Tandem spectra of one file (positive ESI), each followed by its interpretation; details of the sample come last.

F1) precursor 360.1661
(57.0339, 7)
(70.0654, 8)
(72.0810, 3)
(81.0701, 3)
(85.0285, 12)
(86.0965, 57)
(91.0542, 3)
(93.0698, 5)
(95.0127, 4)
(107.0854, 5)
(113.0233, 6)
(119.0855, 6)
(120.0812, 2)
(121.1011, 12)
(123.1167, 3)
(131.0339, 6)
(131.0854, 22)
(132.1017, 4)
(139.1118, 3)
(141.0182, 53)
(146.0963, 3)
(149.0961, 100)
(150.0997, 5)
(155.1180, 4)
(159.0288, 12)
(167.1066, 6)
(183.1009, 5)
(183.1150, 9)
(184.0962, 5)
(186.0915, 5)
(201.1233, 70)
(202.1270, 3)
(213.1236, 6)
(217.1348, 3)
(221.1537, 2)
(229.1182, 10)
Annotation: The ion is C16H26NO8+. Class: Organooxygen compounds. (p = 0.96). Retention 2.8 min.
Peaks: 57.0339 = C3H5O+; 85.0285 = C4H5O2+; 93.0698 = C7H9+; 107.0854 = C8H11+; 113.0233 = C5H5O3+; 119.0855 = C9H11+; 121.1011 = C9H13+; 131.0339 = C5H7O4+; 131.0854 = C10H11+; 141.0182 = C6H5O4+; 149.0961 = C10H13O+; 159.0288 = C6H7O5+; 167.1066 = C10H15O2+; 183.1009 = C10H15O3+; 184.0962 = C9H14NO3+; 186.0915 = C12H12NO+

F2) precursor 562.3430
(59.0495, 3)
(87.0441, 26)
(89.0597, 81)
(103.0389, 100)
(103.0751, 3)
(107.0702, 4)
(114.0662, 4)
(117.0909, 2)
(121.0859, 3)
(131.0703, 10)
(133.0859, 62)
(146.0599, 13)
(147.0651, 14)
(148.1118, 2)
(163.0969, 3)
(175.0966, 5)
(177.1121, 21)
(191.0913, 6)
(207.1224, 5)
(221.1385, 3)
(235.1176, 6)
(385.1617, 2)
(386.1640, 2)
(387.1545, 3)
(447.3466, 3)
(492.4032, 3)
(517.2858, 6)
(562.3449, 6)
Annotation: C24H52NO13+; most likely C24H48O13 as [M+NH4]+. No structure assigned. Class: Carboxylic acids and derivatives. (p = 0.99). Retention 2.9 min.
Chance of each structure for C24H48O13 [M+NH4]+: CCOC(=O)COCCOCCOCCOCCOCCOCCOCCOCCOCCOCCO (in silico) 0.19; COC(=O)CCOCCOCCOCCOCCOCCOCCOCCOCCOCCOCCO 0.03; something else 0.78
Peaks: 87.0441 = C4H7O2+; 89.0597 = C4H9O2+; 103.0389 = C4H7O3+; 107.0702 = C4H11O3+; 131.0703 = C6H11O3+; 133.0859 = C6H13O3+; 147.0651 = C6H11O4+; 175.0966 = C8H15O4+; 177.1121 = C8H17O4+; 191.0913 = C8H15O5+; 207.1224 = C9H19O5+; 235.1176 = C10H19O6+; 517.2858 = C22H45O13+; 562.3449 = C24H52NO13+ (precursor)

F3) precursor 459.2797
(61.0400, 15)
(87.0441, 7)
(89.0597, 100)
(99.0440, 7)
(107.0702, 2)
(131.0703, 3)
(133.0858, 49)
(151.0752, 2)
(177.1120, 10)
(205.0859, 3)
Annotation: Best structure, with high confidence: decaethylene glycol, OCCOCCOCCOCCOCCOCCOCCOCCOCCOCCO (C20H42O11, [M+H]+). Class: Organooxygen compounds. (p = 0.90). Retention 2.8 min.
Chance of each structure for C20H42O11 [M+H]+: decaethylene glycol, OCCOCCOCCOCCOCCOCCOCCOCCOCCOCCO 0.90; something else 0.10
Peaks: 87.0441 = C4H7O2+; 89.0597 = C4H9O2+; 99.0440 = C5H7O2+; 133.0858 = C6H13O3+; 177.1120 = C8H17O4+

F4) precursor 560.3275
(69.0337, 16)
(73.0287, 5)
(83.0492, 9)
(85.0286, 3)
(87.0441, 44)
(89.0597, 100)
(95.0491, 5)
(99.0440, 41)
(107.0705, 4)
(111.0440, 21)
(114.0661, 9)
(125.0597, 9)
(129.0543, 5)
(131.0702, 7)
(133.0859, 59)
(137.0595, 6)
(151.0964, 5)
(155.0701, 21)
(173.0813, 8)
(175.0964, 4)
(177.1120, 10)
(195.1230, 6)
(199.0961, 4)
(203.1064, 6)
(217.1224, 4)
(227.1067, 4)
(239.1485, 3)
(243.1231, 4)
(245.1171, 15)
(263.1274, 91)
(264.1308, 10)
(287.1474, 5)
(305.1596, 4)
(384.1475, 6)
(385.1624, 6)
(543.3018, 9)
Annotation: C24H50NO13+; most likely C24H46O13 as [M+NH4]+. No structure assigned. (p = 0.95). Retention 2.8 min.
Peaks: 69.0337 = C4H5O+; 73.0287 = C3H5O2+; 83.0492 = C5H7O+; 87.0441 = C4H7O2+; 89.0597 = C4H9O2+; 95.0491 = C6H7O+; 99.0440 = C5H7O2+; 111.0440 = C6H7O2+; 125.0597 = C7H9O2+; 129.0543 = C6H9O3+; 131.0702 = C6H11O3+; 133.0859 = C6H13O3+; 137.0595 = C8H9O2+; 151.0964 = C6H15O4+; 155.0701 = C8H11O3+; 173.0813 = C8H13O4+; 177.1120 = C8H17O4+; 195.1230 = C8H19O5+; 203.1064 = C13H15O2+; 217.1224 = C14H17O2+; 245.1171 = C15H17O3+; 263.1274 = C15H19O4+; 305.1596 = C14H25O7+; 543.3018 = C24H47O13+

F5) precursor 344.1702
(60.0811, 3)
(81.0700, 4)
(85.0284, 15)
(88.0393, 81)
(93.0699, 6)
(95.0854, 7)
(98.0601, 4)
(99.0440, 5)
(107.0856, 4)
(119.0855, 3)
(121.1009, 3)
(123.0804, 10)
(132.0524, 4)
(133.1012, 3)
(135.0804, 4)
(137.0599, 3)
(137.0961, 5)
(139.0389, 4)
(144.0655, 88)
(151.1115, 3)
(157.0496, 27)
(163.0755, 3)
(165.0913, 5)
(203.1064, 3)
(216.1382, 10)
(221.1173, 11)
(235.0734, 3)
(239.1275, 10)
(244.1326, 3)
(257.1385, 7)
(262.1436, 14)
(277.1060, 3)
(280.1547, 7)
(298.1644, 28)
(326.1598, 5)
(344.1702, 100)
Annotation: C16H26NO7+; most likely C16H25NO7 as [M+H]+. No structure assigned. Class: Carboxylic acids and derivatives. (p = 0.90). Retention 2.7 min.
Peaks: 81.0700 = C6H9+; 85.0284 = C4H5O2+; 88.0393 = C3H6NO2+; 93.0699 = C7H9+; 95.0854 = C7H11+; 98.0601 = C5H8NO+; 99.0440 = C5H7O2+; 107.0856 = C8H11+; 123.0804 = C8H11O+; 135.0804 = C9H11O+; 137.0961 = C9H13O+; 139.0389 = C7H7O3+; 144.0655 = C6H10NO3+; 157.0496 = C7H9O4+; 165.0913 = C10H13O2+; 216.1382 = C14H18NO+; 221.1173 = C13H17O3+; 239.1275 = C13H19O4+; 257.1385 = C13H21O5+; 262.1436 = C15H20NO3+; 280.1547 = C15H22NO4+; 298.1644 = C15H24NO5+; 326.1598 = C16H24NO6+; 344.1702 = C16H26NO7+ (precursor)

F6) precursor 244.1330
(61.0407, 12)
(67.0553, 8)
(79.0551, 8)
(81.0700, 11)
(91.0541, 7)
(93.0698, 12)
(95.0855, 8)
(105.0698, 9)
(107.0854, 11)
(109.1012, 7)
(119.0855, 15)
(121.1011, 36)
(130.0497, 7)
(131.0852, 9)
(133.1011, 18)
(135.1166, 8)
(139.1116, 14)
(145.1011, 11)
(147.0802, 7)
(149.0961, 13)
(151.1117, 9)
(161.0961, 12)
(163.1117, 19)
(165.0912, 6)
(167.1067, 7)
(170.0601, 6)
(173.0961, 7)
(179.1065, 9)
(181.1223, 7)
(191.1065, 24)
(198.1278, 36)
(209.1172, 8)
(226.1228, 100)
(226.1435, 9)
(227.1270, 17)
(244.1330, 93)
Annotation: C15H18NO2+; most likely C15H17NO2 as [M+H]+. No structure assigned. (p = 0.72). Retention 2.8 min.
Peaks: 79.0551 = C6H7+; 81.0700 = C6H9+; 91.0541 = C7H7+; 93.0698 = C7H9+; 95.0855 = C7H11+; 105.0698 = C8H9+; 107.0854 = C8H11+; 109.1012 = C8H13+; 119.0855 = C9H11+; 121.1011 = C9H13+; 131.0852 = C10H11+; 133.1011 = C10H13+; 135.1166 = C10H15+; 139.1116 = C9H15O+; 145.1011 = C11H13+; 147.0802 = C10H11O+; 149.0961 = C10H13O+; 151.1117 = C10H15O+; 161.0961 = C11H13O+; 163.1117 = C11H15O+; 165.0912 = C10H13O2+; 167.1067 = C10H15O2+; 170.0601 = C11H8NO+; 173.0961 = C12H13O+; 179.1065 = C11H15O2+; 191.1065 = C12H15O2+; 198.1278 = C14H16N+; 226.1228 = C15H16NO+; 244.1330 = C15H18NO2+ (precursor)

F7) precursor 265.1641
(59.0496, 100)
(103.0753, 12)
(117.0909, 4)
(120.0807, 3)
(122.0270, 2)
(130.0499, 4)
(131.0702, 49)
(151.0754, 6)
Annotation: C12H25O6+; most likely C12H24O6 as [M+H]+. No structure assigned. (p = 0.99). Retention 2.9 min.
Chance of each structure for C12H24O6 [M+H]+: CC(O)COC(C)COC(C)COC(C)C(=O)O (in silico) 0.16; 2-[2-(2-hydroxypropoxy)propoxy]propyl 2-hydroxypropanoate, CC(O)COC(C)COC(C)COC(=O)C(C)O 0.11; CC(CO)OCC(C)OCC(C)OCC(O)C=O 0.03; something else 0.70
Peaks: 59.0496 = C3H7O+; 103.0753 = C5H11O2+; 117.0909 = C6H13O2+; 131.0702 = C6H11O3+; 151.0754 = C9H11O2+

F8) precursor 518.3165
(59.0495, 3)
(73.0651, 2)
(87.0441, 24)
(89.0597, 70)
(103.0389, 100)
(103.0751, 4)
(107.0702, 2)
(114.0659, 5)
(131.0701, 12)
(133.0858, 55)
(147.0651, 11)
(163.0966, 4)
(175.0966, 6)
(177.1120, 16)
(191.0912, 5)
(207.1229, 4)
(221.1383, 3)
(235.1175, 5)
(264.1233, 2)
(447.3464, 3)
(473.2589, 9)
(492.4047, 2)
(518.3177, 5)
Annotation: C22H48NO12+; most likely C22H44O12 as [M+NH4]+. No structure assigned. Class: Carboxylic acids and derivatives. (p = 0.93). Retention 2.8 min.
Chance of each structure for C22H44O12 [M+NH4]+: CCOC(=O)COCCOCCOCCOCCOCCOCCOCCOCCOCCO (in silico) 0.20; COC(=O)CCOCCOCCOCCOCCOCCOCCOCCOCCOCCO 0.03; something else 0.77
Peaks: 87.0441 = C4H7O2+; 89.0597 = C4H9O2+; 103.0389 = C4H7O3+; 131.0701 = C6H11O3+; 133.0858 = C6H13O3+; 147.0651 = C6H11O4+; 175.0966 = C8H15O4+; 177.1120 = C8H17O4+; 191.0912 = C8H15O5+; 235.1175 = C10H19O6+; 473.2589 = C20H41O12+; 518.3177 = C22H48NO12+ (precursor)

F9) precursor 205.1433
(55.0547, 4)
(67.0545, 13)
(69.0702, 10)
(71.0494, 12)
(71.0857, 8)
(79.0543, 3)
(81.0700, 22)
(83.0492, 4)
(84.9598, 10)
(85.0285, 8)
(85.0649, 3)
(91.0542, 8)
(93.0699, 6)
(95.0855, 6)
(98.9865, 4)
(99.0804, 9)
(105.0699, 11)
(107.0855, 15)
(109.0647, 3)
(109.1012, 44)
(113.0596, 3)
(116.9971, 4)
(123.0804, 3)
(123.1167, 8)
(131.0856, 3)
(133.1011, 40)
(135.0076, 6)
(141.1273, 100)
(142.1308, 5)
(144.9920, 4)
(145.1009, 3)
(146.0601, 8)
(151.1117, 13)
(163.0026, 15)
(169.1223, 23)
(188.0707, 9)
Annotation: C10H21O4+; most likely C10H20O4 as [M+H]+. No structure assigned. (p = 0.97). Retention 2.9 min.
Peaks: 67.0545 = C5H7+; 69.0702 = C5H9+; 71.0494 = C4H7O+; 71.0857 = C5H11+; 81.0700 = C6H9+; 83.0492 = C5H7O+; 85.0285 = C4H5O2+; 91.0542 = C7H7+; 93.0699 = C7H9+; 95.0855 = C7H11+; 99.0804 = C6H11O+; 105.0699 = C8H9+; 107.0855 = C8H11+; 109.1012 = C8H13+; 123.1167 = C9H15+; 133.1011 = C10H13+; 141.1273 = C9H17O+; 151.1117 = C10H15O+; 169.1223 = C10H17O2+

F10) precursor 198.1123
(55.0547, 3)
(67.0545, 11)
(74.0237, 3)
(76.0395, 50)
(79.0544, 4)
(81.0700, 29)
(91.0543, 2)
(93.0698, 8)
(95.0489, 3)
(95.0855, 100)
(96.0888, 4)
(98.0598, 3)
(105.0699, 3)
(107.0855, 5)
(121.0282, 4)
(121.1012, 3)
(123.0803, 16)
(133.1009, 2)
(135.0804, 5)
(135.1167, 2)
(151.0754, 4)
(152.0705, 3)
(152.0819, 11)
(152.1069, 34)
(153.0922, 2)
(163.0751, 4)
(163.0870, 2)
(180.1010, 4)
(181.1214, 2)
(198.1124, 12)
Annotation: The ion is C10H16NO3+. Class: Carboxylic acids and derivatives. (p = 1.00). Retention 2.9 min.
Peaks: 67.0545 = C5H7+; 76.0395 = C2H6NO2+; 79.0544 = C6H7+; 81.0700 = C6H9+; 93.0698 = C7H9+; 95.0855 = C7H11+; 107.0855 = C8H11+; 121.0282 = C7H5O2+; 123.0803 = C8H11O+; 135.0804 = C9H11O+; 152.1069 = C9H14NO+; 180.1010 = C10H14NO2+; 198.1124 = C10H16NO3+ (precursor)

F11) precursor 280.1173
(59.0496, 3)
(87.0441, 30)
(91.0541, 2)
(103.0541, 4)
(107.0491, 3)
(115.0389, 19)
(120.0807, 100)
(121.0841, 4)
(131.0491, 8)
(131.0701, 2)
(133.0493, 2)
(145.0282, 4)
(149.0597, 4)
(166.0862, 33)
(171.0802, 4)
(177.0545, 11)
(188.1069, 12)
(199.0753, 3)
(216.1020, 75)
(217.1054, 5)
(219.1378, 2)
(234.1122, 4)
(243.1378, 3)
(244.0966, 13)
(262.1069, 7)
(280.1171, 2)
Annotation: C14H18NO5+; most likely C14H17NO5 as [M+H]+. No structure assigned. Class: Carboxylic acids and derivatives. (p = 0.97). Retention 2.9 min.
Chance of each structure for C14H17NO5 [M+H]+: 5-[[(1S)-1-carboxy-2-phenylethyl]amino]-5-oxopentanoic acid, O=C(O)CCCC(=O)NC(Cc1ccccc1)C(=O)O 0.14; CC(CC(=O)NC(Cc1ccccc1)C(=O)O)C(=O)O (in silico) 0.04; CC(CC(=O)O)C(=O)NC(Cc1ccccc1)C(=O)O (in silico) 0.04; something else 0.78
Peaks: 87.0441 = C4H7O2+; 103.0541 = C8H7+; 115.0389 = C5H7O3+; 120.0807 = C8H10N+; 131.0491 = C9H7O+; 166.0862 = C9H12NO2+; 177.0545 = C10H9O3+; 188.1069 = C12H14NO+; 216.1020 = C13H14NO2+; 234.1122 = C13H16NO3+; 244.0966 = C14H14NO3+; 262.1069 = C14H16NO4+; 280.1171 = C14H18NO5+ (precursor)

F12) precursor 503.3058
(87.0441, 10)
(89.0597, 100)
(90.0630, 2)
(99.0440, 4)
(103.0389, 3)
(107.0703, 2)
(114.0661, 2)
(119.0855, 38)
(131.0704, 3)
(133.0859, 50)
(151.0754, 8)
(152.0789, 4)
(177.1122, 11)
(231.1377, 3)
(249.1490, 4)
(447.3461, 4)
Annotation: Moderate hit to undecaethylene glycol, OCCOCCOCCOCCOCCOCCOCCOCCOCCOCCOCCO; C22H46O12 as [M+H]+. The formula is firmer than the structure. Class: Organic oxygen compounds > Organooxygen compounds. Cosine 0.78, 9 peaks. Retention 2.9 min.
Peaks: 87.0441 = C4H7O2+; 89.0597 = C4H9O2+; 107.0703 = C4H11O3+; 131.0704 = C6H11O3+; 133.0859 = C6H13O3+; 177.1122 = C8H17O4+

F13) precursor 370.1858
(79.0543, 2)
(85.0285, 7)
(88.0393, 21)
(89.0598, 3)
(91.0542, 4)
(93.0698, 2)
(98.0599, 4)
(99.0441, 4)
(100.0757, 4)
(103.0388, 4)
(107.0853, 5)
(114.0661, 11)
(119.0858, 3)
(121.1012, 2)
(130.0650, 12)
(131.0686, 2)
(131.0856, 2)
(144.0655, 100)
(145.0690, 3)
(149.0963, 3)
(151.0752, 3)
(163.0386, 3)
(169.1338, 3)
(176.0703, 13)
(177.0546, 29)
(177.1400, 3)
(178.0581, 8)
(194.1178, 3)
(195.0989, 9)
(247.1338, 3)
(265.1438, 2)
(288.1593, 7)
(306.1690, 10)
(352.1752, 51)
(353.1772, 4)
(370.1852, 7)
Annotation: C18H28NO7+; most likely C18H27NO7 as [M+H]+. No structure assigned. (p = 0.80). Retention 2.8 min.
Peaks: 85.0285 = C4H5O2+; 88.0393 = C3H6NO2+; 91.0542 = C7H7+; 100.0757 = C5H10NO+; 103.0388 = C4H7O3+; 107.0853 = C8H11+; 130.0650 = C9H8N+; 144.0655 = C6H10NO3+; 176.0703 = C10H10NO2+; 177.0546 = C10H9O3+; 288.1593 = C17H22NO3+; 306.1690 = C17H24NO4+; 352.1752 = C18H26NO6+; 370.1852 = C18H28NO7+ (precursor)

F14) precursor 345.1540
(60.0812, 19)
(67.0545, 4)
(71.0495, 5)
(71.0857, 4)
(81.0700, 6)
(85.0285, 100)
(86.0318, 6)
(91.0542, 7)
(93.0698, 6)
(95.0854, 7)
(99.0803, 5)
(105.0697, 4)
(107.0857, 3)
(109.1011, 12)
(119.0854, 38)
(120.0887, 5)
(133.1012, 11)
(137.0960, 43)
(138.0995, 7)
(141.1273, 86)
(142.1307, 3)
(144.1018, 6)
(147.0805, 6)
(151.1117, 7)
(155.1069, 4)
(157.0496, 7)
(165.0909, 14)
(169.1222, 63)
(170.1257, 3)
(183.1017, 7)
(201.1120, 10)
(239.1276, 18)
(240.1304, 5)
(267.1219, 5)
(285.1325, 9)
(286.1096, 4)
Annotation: The ion is C16H25O8+. (p = 0.94). Retention 2.9 min.
Peaks: 67.0545 = C5H7+; 71.0495 = C4H7O+; 81.0700 = C6H9+; 85.0285 = C4H5O2+; 91.0542 = C7H7+; 93.0698 = C7H9+; 95.0854 = C7H11+; 99.0803 = C6H11O+; 109.1011 = C8H13+; 119.0854 = C9H11+; 133.1012 = C10H13+; 137.0960 = C9H13O+; 141.1273 = C9H17O+; 147.0805 = C10H11O+; 151.1117 = C10H15O+; 157.0496 = C7H9O4+; 165.0909 = C10H13O2+; 169.1222 = C10H17O2+; 183.1017 = C10H15O3+; 201.1120 = C10H17O4+; 239.1276 = C13H19O4+; 267.1219 = C14H19O5+; 285.1325 = C14H21O6+

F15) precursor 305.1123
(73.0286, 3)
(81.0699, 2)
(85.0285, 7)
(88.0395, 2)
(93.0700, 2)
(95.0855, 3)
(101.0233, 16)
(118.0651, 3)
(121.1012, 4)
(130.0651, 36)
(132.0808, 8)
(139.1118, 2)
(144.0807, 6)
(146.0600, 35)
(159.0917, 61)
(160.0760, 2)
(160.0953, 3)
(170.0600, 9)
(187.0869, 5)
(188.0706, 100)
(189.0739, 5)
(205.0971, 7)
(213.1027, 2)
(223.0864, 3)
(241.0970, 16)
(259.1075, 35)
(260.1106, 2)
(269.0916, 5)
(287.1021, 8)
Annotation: [M+H]+, C15H16N2O5, O=C(O)CCC(O)=NC(Cc1c[nH]c2ccccc12)C(=O)O, 2-(3-carboxypropanoylamino)-3-indol-3-ylpropanoic acid [level 2]. Compound class: Carboxylic acids and derivatives. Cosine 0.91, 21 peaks. Retention 2.9 min.
Peaks: 73.0286 = C3H5O2+; 88.0395 = C3H6NO2+; 101.0233 = C4H5O3+; 118.0651 = C8H8N+; 130.0651 = C9H8N+ indolylmethyl (quinolinium); 132.0808 = C9H10N+; 144.0807 = C10H10N+; 146.0600 = C9H8NO+; 159.0917 = C10H11N2+ tryptophan immonium; 160.0760 = C10H10NO+; 170.0600 = C11H8NO+; 187.0869 = C11H11N2O+; 188.0706 = C11H10NO2+; 205.0971 = C11H13N2O2+; 213.1027 = C13H13N2O+; 223.0864 = C14H11N2O+; 241.0970 = C14H13N2O2+; 259.1075 = C14H15N2O3+; 269.0916 = C15H13N2O3+; 287.1021 = C15H15N2O4+

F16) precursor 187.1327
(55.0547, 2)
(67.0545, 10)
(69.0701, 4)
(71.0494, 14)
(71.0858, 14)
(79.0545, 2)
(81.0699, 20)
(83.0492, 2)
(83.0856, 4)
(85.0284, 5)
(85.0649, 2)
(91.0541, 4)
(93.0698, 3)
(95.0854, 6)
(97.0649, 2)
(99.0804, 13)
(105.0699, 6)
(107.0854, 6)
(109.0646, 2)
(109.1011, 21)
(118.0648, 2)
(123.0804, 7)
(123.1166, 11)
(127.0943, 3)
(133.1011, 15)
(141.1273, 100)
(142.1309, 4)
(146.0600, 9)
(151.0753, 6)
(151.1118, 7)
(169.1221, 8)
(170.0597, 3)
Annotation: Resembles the [M+H]+ spectrum of 3-hydroxy-8-undecenoic acid (CCC=CCCCCC(O)CC(=O)O, m/z 201.1485); the precursor differs by -CH2. 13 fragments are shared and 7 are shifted. Formula C10H18O3, [M+H]+. Treat the relationship as a lead only. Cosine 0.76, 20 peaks. Retention 2.9 min.
Peaks: 55.0547 = C4H7+; 67.0545 = C5H7+; 69.0701 = C5H9+; 71.0494 = C4H7O+; 71.0858 = C5H11+; 79.0545 = C6H7+; 81.0699 = C6H9+; 83.0492 = C5H7O+; 83.0856 = C6H11+; 85.0649 = C5H9O+; 91.0541 = C7H7+; 93.0698 = C7H9+; 95.0854 = C7H11+; 97.0649 = C6H9O+; 105.0699 = C8H9+; 107.0854 = C8H11+; 109.0646 = C7H9O+; 109.1011 = C8H13+; 123.0804 = C8H11O+; 123.1166 = C9H15+; 133.1011 = C10H13+; 141.1273 = C9H17O+; 151.1118 = C10H15O+; 169.1221 = C10H17O2+

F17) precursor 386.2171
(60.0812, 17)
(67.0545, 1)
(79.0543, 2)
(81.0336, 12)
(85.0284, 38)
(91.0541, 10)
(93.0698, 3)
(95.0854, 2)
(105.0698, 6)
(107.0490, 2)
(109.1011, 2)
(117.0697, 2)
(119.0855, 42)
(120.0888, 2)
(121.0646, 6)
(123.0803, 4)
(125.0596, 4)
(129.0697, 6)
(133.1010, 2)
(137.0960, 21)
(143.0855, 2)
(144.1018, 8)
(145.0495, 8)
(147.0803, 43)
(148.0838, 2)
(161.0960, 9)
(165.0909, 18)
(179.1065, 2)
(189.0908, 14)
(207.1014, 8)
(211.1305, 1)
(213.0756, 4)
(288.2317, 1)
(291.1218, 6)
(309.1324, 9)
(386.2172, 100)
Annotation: C19H32NO7+; most likely C19H31NO7 as [M+H]+. No structure assigned. Class: Fatty Acyls. (p = 0.91). Retention 2.9 min.
Peaks: 60.0812 = C3H10N+; 79.0543 = C6H7+; 81.0336 = C5H5O+; 85.0284 = C4H5O2+; 91.0541 = C7H7+; 93.0698 = C7H9+; 95.0854 = C7H11+; 105.0698 = C8H9+; 107.0490 = C7H7O+; 109.1011 = C8H13+; 119.0855 = C9H11+; 121.0646 = C8H9O+; 123.0803 = C8H11O+; 125.0596 = C7H9O2+; 129.0697 = C10H9+; 133.1010 = C10H13+; 137.0960 = C9H13O+; 144.1018 = C7H14NO2+; 145.0495 = C6H9O4+; 147.0803 = C10H11O+; 161.0960 = C11H13O+; 165.0909 = C10H13O2+; 189.0908 = C12H13O2+; 207.1014 = C12H15O3+; 213.0756 = C10H13O5+; 291.1218 = C16H19O5+; 309.1324 = C16H21O6+; 386.2172 = C19H32NO7+ (precursor)

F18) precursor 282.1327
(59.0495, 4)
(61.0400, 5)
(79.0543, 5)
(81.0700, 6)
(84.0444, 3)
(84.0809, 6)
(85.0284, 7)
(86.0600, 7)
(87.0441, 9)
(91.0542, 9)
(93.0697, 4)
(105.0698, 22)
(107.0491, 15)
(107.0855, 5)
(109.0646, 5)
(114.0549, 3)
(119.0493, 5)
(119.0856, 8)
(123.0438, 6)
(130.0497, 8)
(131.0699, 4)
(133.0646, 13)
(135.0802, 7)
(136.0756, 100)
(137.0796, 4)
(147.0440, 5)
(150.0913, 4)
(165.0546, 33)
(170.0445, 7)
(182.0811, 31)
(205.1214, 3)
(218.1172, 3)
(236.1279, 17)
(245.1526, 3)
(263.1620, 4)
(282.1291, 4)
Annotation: C14H20NO5+; most likely C14H19NO5 as [M+H]+. No structure assigned. Class: Carboxylic acids and derivatives. (p = 0.97). Retention 2.8 min.
Chance of each structure for C14H19NO5 [M+H]+: CC(C)C(O)C(=O)NC(Cc1ccc(O)cc1)C(=O)O (in silico) 0.11; something else 0.89
Peaks: 59.0495 = C3H7O+; 79.0543 = C6H7+; 81.0700 = C6H9+; 84.0809 = C5H10N+; 85.0284 = C4H5O2+; 86.0600 = C4H8NO+; 87.0441 = C4H7O2+; 91.0542 = C7H7+; 105.0698 = C8H9+; 107.0491 = C7H7O+; 107.0855 = C8H11+; 109.0646 = C7H9O+; 119.0493 = C8H7O+; 119.0856 = C9H11+; 123.0438 = C7H7O2+; 130.0497 = C5H8NO3+; 133.0646 = C9H9O+; 135.0802 = C9H11O+; 136.0756 = C8H10NO+; 147.0440 = C9H7O2+; 165.0546 = C9H9O3+; 170.0445 = C7H8NO4+; 182.0811 = C9H12NO3+; 236.1279 = C13H18NO3+

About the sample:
Sample origin: Homo sapiens
Instrument: Q Exactive
Preparation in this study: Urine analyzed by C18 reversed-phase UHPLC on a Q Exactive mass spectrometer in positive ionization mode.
Run details: method: C18 RP-UHPLC positive mode, Q Exactive; material: urine; clinical group: type 1 diabetes
Study: SEED Grants - - Urine
Accession: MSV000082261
